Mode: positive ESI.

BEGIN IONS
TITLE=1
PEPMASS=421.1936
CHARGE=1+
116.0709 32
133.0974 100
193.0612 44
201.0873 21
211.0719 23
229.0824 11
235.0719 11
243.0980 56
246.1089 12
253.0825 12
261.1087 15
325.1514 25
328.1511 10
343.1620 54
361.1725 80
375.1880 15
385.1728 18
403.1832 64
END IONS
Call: Formula C16H28N4O9, ion [M+H]+. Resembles Schizokinen (O=C(C)N(O)CCCNC(=O)CC(O)(CC(=O)NCCCN(O)C(C)=O)C(=O)O) but not peak for peak; possibly an isomer. RT 46 s.
Peak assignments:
116.0709 = C5H10NO2+
133.0974 = C5H13N2O2+
193.0612 = C9H9N2O3+
201.0873 = C8H13N2O4+
211.0719 = C9H11N2O4+
229.0824 = C9H13N2O5+
243.0980 = C10H15N2O5+
246.1089 = C9H16N3O5+
261.1087 = C10H17N2O6+
325.1514 = C14H21N4O5+
328.1511 = C14H22N3O6+
343.1620 = C14H23N4O6+
361.1725 = C14H25N4O7+
403.1832 = C16H27N4O8+

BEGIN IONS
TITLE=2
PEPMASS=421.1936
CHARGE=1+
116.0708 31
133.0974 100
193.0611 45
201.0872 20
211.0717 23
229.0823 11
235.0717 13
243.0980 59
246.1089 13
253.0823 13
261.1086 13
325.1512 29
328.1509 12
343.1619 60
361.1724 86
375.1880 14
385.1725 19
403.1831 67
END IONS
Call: Tentative: Schizokinen (C16H28N4O9, [M+H]+), CC(=O)N(O)CCCNC(=O)CC(O)(CC(=O)NCCCN(O)C(C)=O)C(=O)O, or a close isomer. RT 51 s.
Peak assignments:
116.0708 = C5H10NO2+
133.0974 = C5H13N2O2+
193.0611 = C9H9N2O3+
201.0872 = C8H13N2O4+
211.0717 = C9H11N2O4+
229.0823 = C9H13N2O5+
243.0980 = C10H15N2O5+
246.1089 = C9H16N3O5+
261.1086 = C10H17N2O6+
325.1512 = C14H21N4O5+
328.1509 = C14H22N3O6+
343.1619 = C14H23N4O6+
361.1724 = C14H25N4O7+
403.1831 = C16H27N4O8+

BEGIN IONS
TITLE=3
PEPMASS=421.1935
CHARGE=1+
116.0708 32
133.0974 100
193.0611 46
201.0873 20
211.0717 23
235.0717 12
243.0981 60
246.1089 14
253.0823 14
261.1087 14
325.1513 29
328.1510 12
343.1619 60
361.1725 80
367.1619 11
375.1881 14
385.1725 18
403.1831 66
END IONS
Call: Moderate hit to Schizokinen, CC(=O)N(O)CCCNC(=O)CC(O)(CC(=O)NCCCN(O)C(C)=O)C(=O)O; C16H28N4O9 as [M+H]+. The formula is firmer than the structure. RT 56 s.
Peak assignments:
116.0708 = C5H10NO2+
133.0974 = C5H13N2O2+
193.0611 = C9H9N2O3+
201.0873 = C8H13N2O4+
211.0717 = C9H11N2O4+
243.0981 = C10H15N2O5+
246.1089 = C9H16N3O5+
261.1087 = C10H17N2O6+
325.1513 = C14H21N4O5+
328.1510 = C14H22N3O6+
343.1619 = C14H23N4O6+
361.1725 = C14H25N4O7+
403.1831 = C16H27N4O8+

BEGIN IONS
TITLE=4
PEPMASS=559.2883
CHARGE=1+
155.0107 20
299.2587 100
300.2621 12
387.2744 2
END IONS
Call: Ion formula C24H48O12P+; adduct and structure open. Likely class: Glycerophospholipids. RT 418 s.
Peak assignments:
155.0107 = C3H8O5P+
299.2587 = C18H35O3+

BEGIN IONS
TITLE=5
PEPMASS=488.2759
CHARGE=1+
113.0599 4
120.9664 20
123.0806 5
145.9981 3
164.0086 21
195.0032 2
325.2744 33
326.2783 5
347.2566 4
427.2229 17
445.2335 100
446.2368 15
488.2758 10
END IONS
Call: Likely formula C22H44NO7P ([M+Na]+, ion C22H44NNaO7P+). RT 424 s.
Peak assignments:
164.0086 = C2H8NNaO4P+
325.2744 = C20H37O3+
347.2566 = C20H36NaO3+
427.2229 = C20H37NaO6P+
445.2335 = C20H39NaO7P+
488.2758 = C22H44NNaO7P+ precursor

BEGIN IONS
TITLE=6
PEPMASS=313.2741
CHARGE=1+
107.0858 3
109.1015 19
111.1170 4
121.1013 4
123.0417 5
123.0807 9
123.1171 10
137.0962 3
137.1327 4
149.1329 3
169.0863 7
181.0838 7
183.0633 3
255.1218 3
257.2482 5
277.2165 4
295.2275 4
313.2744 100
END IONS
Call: Ion formula C19H37O3+; adduct and structure open. RT 427 s.
Peak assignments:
107.0858 = C8H11+
109.1015 = C8H13+
111.1170 = C8H15+
121.1013 = C9H13+
123.1171 = C9H15+
137.0962 = C9H13O+
137.1327 = C10H17+
149.1329 = C11H17+
257.2482 = C16H33O2+
313.2744 = C19H37O3+ precursor

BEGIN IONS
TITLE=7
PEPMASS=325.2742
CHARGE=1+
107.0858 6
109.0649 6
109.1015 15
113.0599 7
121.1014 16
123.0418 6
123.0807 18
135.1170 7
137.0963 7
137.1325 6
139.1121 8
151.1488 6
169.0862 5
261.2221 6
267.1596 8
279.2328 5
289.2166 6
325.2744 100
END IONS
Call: Ion formula C20H37O3+; adduct and structure open. RT 435 s.
Peak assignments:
107.0858 = C8H11+
109.0649 = C7H9O+
109.1015 = C8H13+
113.0599 = C6H9O2+
121.1014 = C9H13+
135.1170 = C10H15+
137.0963 = C9H13O+
137.1325 = C10H17+
139.1121 = C9H15O+
151.1488 = C11H19+
169.0862 = C9H13O3+
261.2221 = C18H29O+
279.2328 = C18H31O2+
325.2744 = C20H37O3+ precursor

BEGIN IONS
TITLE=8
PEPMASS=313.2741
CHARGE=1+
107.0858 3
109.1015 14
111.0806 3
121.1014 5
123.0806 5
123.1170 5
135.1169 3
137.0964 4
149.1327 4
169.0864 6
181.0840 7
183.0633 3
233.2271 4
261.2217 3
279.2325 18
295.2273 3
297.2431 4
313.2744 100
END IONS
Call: Ion formula C19H37O3+; adduct and structure open. RT 438 s.
Peak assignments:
107.0858 = C8H11+
109.1015 = C8H13+
111.0806 = C7H11O+
121.1014 = C9H13+
123.1170 = C9H15+
135.1169 = C10H15+
137.0964 = C9H13O+
149.1327 = C11H17+
233.2271 = C17H29+
261.2217 = C18H29O+
279.2325 = C18H31O2+
297.2431 = C18H33O3+
313.2744 = C19H37O3+ precursor

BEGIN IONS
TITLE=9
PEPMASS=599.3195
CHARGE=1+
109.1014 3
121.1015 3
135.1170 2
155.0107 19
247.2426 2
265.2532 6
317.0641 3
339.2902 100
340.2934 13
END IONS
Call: Likely formula C27H51O12P ([M+H]+, ion C27H52O12P+). RT 450 s.
Peak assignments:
155.0107 = C3H8O5P+
265.2532 = C18H33O+
339.2902 = C21H39O3+

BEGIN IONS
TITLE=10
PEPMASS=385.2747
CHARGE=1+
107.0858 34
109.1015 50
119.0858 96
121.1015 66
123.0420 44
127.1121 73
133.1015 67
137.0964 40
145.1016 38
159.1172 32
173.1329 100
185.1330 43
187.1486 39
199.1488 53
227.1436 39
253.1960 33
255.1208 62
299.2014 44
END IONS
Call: Ion formula C25H37O3+; adduct and structure open. RT 465 s.
Peak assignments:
107.0858 = C8H11+
109.1015 = C8H13+
119.0858 = C9H11+
121.1015 = C9H13+
127.1121 = C8H15O+
133.1015 = C10H13+
137.0964 = C9H13O+
145.1016 = C11H13+
159.1172 = C12H15+
173.1329 = C13H17+
185.1330 = C14H17+
187.1486 = C14H19+
199.1488 = C15H19+
227.1436 = C16H19O+
253.1960 = C19H25+
299.2014 = C20H27O2+

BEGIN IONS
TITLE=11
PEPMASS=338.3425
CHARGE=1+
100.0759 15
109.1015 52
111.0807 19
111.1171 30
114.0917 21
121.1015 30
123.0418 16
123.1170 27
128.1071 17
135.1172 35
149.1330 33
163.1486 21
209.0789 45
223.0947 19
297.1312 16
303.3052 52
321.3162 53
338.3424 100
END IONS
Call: [M+H]+ of C22H43NO. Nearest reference: FA 22:1 amide; the fit is partial. RT 495 s.
Peak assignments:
100.0759 = C5H10NO+
109.1015 = C8H13+
111.1171 = C8H15+
114.0917 = C6H12NO+
121.1015 = C9H13+
123.1170 = C9H15+
128.1071 = C7H14NO+
135.1172 = C10H15+
149.1330 = C11H17+
163.1486 = C12H19+
303.3052 = C22H39+
321.3162 = C22H41O+
338.3424 = C22H44NO+ precursor

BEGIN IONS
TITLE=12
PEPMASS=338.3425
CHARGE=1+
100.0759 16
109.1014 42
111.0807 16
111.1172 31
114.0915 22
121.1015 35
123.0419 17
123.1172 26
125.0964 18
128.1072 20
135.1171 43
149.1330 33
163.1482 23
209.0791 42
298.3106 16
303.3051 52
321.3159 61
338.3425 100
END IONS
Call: C22H43NO, [M+H]+: FA 22:1 amide or an isomer (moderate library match). RT 506 s.
Peak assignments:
100.0759 = C5H10NO+
109.1014 = C8H13+
111.1172 = C8H15+
114.0915 = C6H12NO+
121.1015 = C9H13+
123.1172 = C9H15+
125.0964 = C8H13O+
128.1072 = C7H14NO+
135.1171 = C10H15+
149.1330 = C11H17+
163.1482 = C12H19+
303.3051 = C22H39+
321.3159 = C22H41O+
338.3425 = C22H44NO+ precursor

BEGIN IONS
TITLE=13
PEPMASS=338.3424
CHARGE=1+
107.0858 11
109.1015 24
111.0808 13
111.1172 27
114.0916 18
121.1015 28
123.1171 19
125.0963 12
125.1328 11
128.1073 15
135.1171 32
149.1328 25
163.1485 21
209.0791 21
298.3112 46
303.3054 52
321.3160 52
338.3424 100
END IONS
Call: Tentative: FA 22:1 amide (C22H43NO, [M+H]+). RT 511 s.
Peak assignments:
109.1015 = C8H13+
111.1172 = C8H15+
114.0916 = C6H12NO+
121.1015 = C9H13+
123.1171 = C9H15+
125.1328 = C9H17+
128.1073 = C7H14NO+
135.1171 = C10H15+
149.1328 = C11H17+
163.1485 = C12H19+
303.3054 = C22H39+
321.3160 = C22H41O+
338.3424 = C22H44NO+ precursor

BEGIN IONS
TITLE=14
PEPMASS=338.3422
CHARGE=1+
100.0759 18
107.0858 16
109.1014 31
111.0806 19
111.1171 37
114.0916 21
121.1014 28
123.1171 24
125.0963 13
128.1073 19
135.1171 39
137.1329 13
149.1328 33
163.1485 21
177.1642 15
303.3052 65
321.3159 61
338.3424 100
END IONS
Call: Likely formula C22H43NO ([M+H]+, ion C22H44NO+). RT 531 s.
Peak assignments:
100.0759 = C5H10NO+
107.0858 = C8H11+
109.1014 = C8H13+
111.0806 = C7H11O+
111.1171 = C8H15+
114.0916 = C6H12NO+
121.1014 = C9H13+
123.1171 = C9H15+
125.0963 = C8H13O+
128.1073 = C7H14NO+
135.1171 = C10H15+
137.1329 = C10H17+
149.1328 = C11H17+
163.1485 = C12H19+
177.1642 = C13H21+
303.3052 = C22H39+
321.3159 = C22H41O+
338.3424 = C22H44NO+ precursor

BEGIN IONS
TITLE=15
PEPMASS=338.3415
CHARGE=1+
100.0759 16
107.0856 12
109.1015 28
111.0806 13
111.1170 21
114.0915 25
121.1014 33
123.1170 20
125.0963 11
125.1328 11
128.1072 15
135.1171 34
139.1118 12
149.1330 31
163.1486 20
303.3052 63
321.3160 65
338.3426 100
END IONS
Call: Level 3: C22H43NO | [M+H]+ | FA 22:1 amide or isomer. RT 537 s.
Peak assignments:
100.0759 = C5H10NO+
107.0856 = C8H11+
109.1015 = C8H13+
111.1170 = C8H15+
114.0915 = C6H12NO+
121.1014 = C9H13+
123.1170 = C9H15+
125.0963 = C8H13O+
128.1072 = C7H14NO+
135.1171 = C10H15+
139.1118 = C9H15O+
149.1330 = C11H17+
163.1486 = C12H19+
303.3052 = C22H39+
321.3160 = C22H41O+
338.3426 = C22H44NO+ precursor

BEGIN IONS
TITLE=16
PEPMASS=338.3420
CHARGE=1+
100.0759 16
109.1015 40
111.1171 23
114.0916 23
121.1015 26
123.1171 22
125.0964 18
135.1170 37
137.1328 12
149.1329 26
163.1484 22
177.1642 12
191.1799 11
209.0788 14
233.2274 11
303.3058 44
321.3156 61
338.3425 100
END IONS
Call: Level 3: C22H43NO | [M+H]+ | FA 22:1 amide or isomer. RT 542 s.
Peak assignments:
100.0759 = C5H10NO+
109.1015 = C8H13+
111.1171 = C8H15+
114.0916 = C6H12NO+
121.1015 = C9H13+
123.1171 = C9H15+
125.0964 = C8H13O+
135.1170 = C10H15+
137.1328 = C10H17+
149.1329 = C11H17+
163.1484 = C12H19+
177.1642 = C13H21+
303.3058 = C22H39+
321.3156 = C22H41O+
338.3425 = C22H44NO+ precursor

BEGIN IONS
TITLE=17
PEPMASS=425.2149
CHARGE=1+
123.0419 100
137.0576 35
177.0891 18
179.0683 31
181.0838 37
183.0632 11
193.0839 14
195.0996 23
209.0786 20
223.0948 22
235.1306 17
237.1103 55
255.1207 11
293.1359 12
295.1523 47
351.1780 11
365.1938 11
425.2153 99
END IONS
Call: Likely formula C20H34O8 ([M+Na]+, ion C20H34NaO8+). RT 615 s.
Peak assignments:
137.0576 = C6H10NaO2+
177.0891 = C9H14NaO2+
179.0683 = C8H12NaO3+
181.0838 = C8H14NaO3+
183.0632 = C7H12NaO4+
193.0839 = C9H14NaO3+
195.0996 = C9H16NaO3+
209.0786 = C9H14NaO4+
223.0948 = C10H16NaO4+
235.1306 = C12H20NaO3+
237.1103 = C11H18NaO4+
255.1207 = C11H20NaO5+
293.1359 = C14H22NaO5+
295.1523 = C14H24NaO5+
351.1780 = C17H28NaO6+
365.1938 = C18H30NaO6+
425.2153 = C20H34NaO8+ precursor

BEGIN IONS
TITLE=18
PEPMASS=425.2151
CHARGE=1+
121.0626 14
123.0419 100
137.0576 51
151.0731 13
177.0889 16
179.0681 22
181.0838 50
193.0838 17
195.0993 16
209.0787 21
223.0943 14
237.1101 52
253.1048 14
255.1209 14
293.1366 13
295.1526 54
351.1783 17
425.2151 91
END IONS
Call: Likely formula C20H34O8 ([M+Na]+, ion C20H34NaO8+). RT 641 s.
Peak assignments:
121.0626 = C6H10NaO+
137.0576 = C6H10NaO2+
151.0731 = C7H12NaO2+
177.0889 = C9H14NaO2+
179.0681 = C8H12NaO3+
181.0838 = C8H14NaO3+
193.0838 = C9H14NaO3+
195.0993 = C9H16NaO3+
209.0787 = C9H14NaO4+
223.0943 = C10H16NaO4+
237.1101 = C11H18NaO4+
253.1048 = C11H18NaO5+
255.1209 = C11H20NaO5+
293.1366 = C14H22NaO5+
351.1783 = C17H28NaO6+
425.2151 = C20H34NaO8+ precursor

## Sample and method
Species: Streptomyces sp.
Instrument: Q Exactive
Study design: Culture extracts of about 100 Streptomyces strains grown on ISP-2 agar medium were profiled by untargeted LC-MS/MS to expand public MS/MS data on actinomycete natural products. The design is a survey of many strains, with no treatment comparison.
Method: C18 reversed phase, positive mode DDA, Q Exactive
Medium: ISP-2 agar
Extract: methanol
Material: culture extract
Time: 14 days
Study: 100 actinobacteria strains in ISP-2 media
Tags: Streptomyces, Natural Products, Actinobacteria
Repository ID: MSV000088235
